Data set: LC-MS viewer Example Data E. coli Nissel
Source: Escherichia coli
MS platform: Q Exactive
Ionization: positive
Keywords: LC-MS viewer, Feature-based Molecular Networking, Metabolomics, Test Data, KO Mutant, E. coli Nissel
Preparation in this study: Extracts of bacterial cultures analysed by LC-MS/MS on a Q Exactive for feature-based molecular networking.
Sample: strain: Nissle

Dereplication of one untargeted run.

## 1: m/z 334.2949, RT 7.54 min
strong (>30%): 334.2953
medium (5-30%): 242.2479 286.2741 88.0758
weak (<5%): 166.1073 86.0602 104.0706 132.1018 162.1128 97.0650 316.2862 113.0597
Ion formula C18H40NO4+; adduct and structure open. Likely class: Organonitrogen compounds.
Annotated peaks: 86.0602 C4H8NO+; 88.0758 C4H10NO+; 97.0650 C6H9O+; 104.0706 C4H10NO2+; 113.0597 C6H9O2+; 132.1018 C6H14NO2+; 162.1128 C7H16NO3+; 166.1073 C6H16NO4+; 242.2479 C15H32NO+ loss of C3H8O3; 286.2741 C17H36NO2+ loss of CH4O2; 316.2862 C18H38NO3+ loss of H2O; 334.2953 precursor

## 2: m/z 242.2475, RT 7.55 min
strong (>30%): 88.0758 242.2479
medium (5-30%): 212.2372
Ion formula C15H32NO+; adduct and structure open. May be an in-source fragment.
Annotated peaks: 88.0758 C4H10NO+; 212.2372 C14H30N+ loss of CH2O; 242.2479 precursor

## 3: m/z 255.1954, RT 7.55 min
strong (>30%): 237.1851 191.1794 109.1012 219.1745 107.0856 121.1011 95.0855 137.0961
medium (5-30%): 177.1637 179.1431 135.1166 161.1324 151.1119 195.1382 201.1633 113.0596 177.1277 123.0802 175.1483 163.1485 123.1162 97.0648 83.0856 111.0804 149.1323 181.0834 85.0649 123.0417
Ion formula C15H27O3+; adduct and structure open.
Annotated peaks: 83.0856 C6H11+; 85.0649 C5H9O+; 95.0855 C7H11+; 97.0648 C6H9O+; 107.0856 C8H11+; 109.1012 C8H13+; 111.0804 C7H11O+; 113.0596 C6H9O2+; 121.1011 C9H13+; 123.0802 C8H11O+; 123.1162 C9H15+; 135.1166 C10H15+; 137.0961 C9H13O+; 149.1323 C11H17+; 151.1119 C10H15O+; 161.1324 C12H17+ loss of C3H10O3; 163.1485 C12H19+ loss of C3H8O3; 175.1483 C13H19+ loss of C2H8O3; 177.1277 C12H17O+ loss of C3H10O2; 177.1637 C13H21+ loss of C2H6O3; 179.1431 C12H19O+ loss of C3H8O2; 191.1794 C14H23+ loss of CH2O2 + H2O; 195.1382 C12H19O2+ loss of C3H8O; 201.1633 C15H21+ loss of 3 H2O; 219.1745 C15H23O+ loss of 2 H2O; 237.1851 C15H25O2+ loss of H2O
